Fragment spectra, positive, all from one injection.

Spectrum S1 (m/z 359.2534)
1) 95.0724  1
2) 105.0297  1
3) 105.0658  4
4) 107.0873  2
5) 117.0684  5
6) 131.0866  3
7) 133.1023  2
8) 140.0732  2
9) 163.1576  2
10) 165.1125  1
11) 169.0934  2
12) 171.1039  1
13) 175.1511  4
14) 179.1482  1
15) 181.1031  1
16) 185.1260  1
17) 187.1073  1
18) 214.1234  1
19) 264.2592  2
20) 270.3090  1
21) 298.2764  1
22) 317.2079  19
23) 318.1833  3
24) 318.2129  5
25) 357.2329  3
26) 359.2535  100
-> The ion is C21H36NaO3+. This ion alone may not settle the call. RT = 450 s.
Peak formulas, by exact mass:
- 105.0297 C5H6NaO+
- 131.0866 C10H11+
- 133.1023 C10H13+
- 187.1073 C11H16NaO+
- 317.2079 C18H30NaO3+ loss of C3H6
- 359.2535 C21H36NaO3+ (precursor)

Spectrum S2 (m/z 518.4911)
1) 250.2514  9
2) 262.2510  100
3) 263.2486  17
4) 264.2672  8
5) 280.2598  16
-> Likely formula C34H65NO3 ([M+H-H2O]+, ion C34H64NO2+). RT = 542 s.
Peak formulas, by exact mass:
- 250.2514 C17H32N+
- 262.2510 C18H32N+
- 264.2672 C18H34N+
- 280.2598 C18H34NO+

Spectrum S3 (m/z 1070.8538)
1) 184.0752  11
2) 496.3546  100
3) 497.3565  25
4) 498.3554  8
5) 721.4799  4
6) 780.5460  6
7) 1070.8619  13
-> No annotation. RT = 488 s

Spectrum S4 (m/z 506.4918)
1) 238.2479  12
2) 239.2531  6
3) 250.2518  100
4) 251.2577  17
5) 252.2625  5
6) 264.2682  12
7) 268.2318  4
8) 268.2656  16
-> Likely formula C33H65NO3 ([M+H-H2O]+, ion C33H64NO2+). Class: Sphingolipids. RT = 550 s.
Peak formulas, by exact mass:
- 250.2518 C17H32N+
- 264.2682 C18H34N+

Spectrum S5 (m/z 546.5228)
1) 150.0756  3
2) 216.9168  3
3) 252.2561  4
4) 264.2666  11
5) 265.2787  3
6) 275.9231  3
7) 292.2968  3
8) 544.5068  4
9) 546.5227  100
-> Level 3: Cer 36:2;O2 | C36H69NO3 | [M+H-H2O]+. Sum composition; the individual chains are not resolved. RT = 607 s.
Peak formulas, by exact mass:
- 264.2666 C18H34N+
- 292.2968 C20H38N+
- 546.5227 C36H68NO2+ (precursor)

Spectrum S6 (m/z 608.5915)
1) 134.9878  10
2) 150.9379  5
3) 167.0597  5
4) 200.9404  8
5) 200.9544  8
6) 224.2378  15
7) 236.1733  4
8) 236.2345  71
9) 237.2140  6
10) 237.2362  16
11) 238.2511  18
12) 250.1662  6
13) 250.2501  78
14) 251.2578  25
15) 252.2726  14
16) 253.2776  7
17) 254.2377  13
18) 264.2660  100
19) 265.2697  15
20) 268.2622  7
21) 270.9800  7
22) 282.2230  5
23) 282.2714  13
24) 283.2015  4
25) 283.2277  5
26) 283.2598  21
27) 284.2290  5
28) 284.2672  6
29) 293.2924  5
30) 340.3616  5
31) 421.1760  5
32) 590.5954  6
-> Lipid Cer 39:1;O2 (C39H77NO3, [M+H]+); chains and positions are not fixed. RT = 667 s.
Peak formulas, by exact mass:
- 224.2378 C15H30N+
- 236.2345 C16H30N+
- 238.2511 C16H32N+
- 250.2501 C17H32N+
- 264.2660 C18H34N+
- 268.2622 C17H34NO+
- 283.2598 C18H35O2+

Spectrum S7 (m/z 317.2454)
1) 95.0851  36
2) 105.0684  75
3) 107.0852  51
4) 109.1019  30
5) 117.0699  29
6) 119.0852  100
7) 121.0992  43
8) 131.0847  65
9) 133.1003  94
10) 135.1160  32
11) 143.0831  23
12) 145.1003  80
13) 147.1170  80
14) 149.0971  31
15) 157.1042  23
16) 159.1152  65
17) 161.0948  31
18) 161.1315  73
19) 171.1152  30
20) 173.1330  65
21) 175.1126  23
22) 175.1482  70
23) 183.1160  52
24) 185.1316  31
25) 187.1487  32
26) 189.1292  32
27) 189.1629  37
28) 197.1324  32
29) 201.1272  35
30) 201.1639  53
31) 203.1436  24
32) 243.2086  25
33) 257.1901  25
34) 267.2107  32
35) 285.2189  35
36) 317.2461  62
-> Ion formula probably C21H33O2+. RT = 461 s.
Peak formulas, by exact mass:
- 95.0851 C7H11+
- 105.0684 C8H9+
- 107.0852 C8H11+
- 109.1019 C8H13+
- 117.0699 C9H9+
- 119.0852 C9H11+
- 121.0992 C9H13+
- 131.0847 C10H11+
- 133.1003 C10H13+
- 135.1160 C10H15+
- 145.1003 C11H13+
- 147.1170 C11H15+
- 149.0971 C10H13O+
- 159.1152 C12H15+
- 161.0948 C11H13O+
- 161.1315 C12H17+
- 171.1152 C13H15+
- 173.1330 C13H17+
- 175.1126 C12H15O+
- 175.1482 C13H19+
- 185.1316 C14H17+
- 187.1487 C14H19+
- 189.1629 C14H21+
- 201.1272 C14H17O+
- 201.1639 C15H21+
- 203.1436 C14H19O+
- 243.2086 C18H27+ loss of C3H6O2
- 257.1901 C18H25O+ loss of C3H8O
- 267.2107 C20H27+ loss of CH6O2
- 285.2189 C20H29O+ loss of CH4O
- 317.2461 C21H33O2+ (precursor)

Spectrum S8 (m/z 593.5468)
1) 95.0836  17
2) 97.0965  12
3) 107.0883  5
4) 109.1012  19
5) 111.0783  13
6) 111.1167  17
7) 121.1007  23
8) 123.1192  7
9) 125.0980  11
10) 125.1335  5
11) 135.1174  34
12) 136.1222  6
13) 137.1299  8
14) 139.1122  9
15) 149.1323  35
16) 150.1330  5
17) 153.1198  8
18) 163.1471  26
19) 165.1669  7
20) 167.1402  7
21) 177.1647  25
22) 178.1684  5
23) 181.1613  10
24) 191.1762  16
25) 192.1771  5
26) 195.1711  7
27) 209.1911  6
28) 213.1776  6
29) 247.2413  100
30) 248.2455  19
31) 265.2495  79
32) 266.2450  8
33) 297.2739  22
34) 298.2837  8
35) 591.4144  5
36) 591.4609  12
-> The ion is C38H73O4+. Class: Fatty Acyls. RT = 505 s.
Peak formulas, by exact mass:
- 95.0836 C7H11+
- 109.1012 C8H13+
- 111.0783 C7H11O+
- 111.1167 C8H15+
- 121.1007 C9H13+
- 125.1335 C9H17+
- 135.1174 C10H15+
- 139.1122 C9H15O+
- 149.1323 C11H17+
- 163.1471 C12H19+
- 177.1647 C13H21+
- 209.1911 C14H25O+
- 247.2413 C18H31+
- 265.2495 C18H33O+

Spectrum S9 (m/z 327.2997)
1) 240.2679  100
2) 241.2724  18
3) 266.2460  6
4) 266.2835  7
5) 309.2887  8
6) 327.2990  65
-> The ion is C19H39N2O2+. RT = 413 s.
Peak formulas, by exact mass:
- 240.2679 C16H34N+ loss of C3H5NO2
- 266.2460 C17H32NO+ loss of C2H7NO
- 266.2835 C18H36N+ loss of CH3NO2
- 309.2887 C19H37N2O+ loss of H2O
- 327.2990 C19H39N2O2+ (precursor)

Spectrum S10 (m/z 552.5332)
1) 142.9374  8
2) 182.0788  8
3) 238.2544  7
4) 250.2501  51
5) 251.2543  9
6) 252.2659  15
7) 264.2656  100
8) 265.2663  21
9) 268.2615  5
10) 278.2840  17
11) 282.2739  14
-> Cer 35:1;O2, C35H69NO3, [M+H]+; ceramide by its class-specific fragments. RT = 582 s.
Peak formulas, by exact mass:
- 238.2544 C16H32N+
- 250.2501 C17H32N+
- 252.2659 C17H34N+
- 264.2656 C18H34N+
- 268.2615 C17H34NO+
- 278.2840 C19H36N+

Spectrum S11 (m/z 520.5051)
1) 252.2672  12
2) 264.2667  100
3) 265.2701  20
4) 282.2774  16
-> The ion is C34H66NO2+. Class: Sphingolipids. RT = 563 s.
Peak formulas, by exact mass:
- 252.2672 C17H34N+
- 264.2667 C18H34N+
- 282.2774 C18H36NO+

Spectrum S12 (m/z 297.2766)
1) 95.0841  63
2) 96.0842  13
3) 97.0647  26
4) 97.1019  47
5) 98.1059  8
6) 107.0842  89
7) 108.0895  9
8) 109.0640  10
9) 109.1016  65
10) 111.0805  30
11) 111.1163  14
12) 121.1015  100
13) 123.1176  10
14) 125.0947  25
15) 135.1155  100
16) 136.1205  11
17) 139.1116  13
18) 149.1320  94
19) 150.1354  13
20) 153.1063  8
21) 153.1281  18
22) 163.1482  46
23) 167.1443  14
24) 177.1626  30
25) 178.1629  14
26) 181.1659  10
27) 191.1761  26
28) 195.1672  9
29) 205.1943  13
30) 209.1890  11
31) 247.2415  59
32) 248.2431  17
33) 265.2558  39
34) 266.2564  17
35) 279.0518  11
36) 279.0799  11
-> The ion is C19H37O2+. Class: Fatty Acyls. RT = 502 s.
Peak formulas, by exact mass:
- 95.0841 C7H11+
- 97.0647 C6H9O+
- 97.1019 C7H13+
- 107.0842 C8H11+
- 109.0640 C7H9O+
- 109.1016 C8H13+
- 111.0805 C7H11O+
- 111.1163 C8H15+
- 121.1015 C9H13+
- 123.1176 C9H15+
- 125.0947 C8H13O+
- 135.1155 C10H15+
- 139.1116 C9H15O+
- 149.1320 C11H17+
- 153.1281 C10H17O+
- 163.1482 C12H19+
- 209.1890 C14H25O+ loss of C5H12O
- 247.2415 C18H31+ loss of CH6O2

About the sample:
Source given for the study: animalia
Instrument: maXis
Preparation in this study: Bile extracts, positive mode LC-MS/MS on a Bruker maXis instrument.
Run details: method: positive mode LC-MS/MS, maXis; material: bile
Study: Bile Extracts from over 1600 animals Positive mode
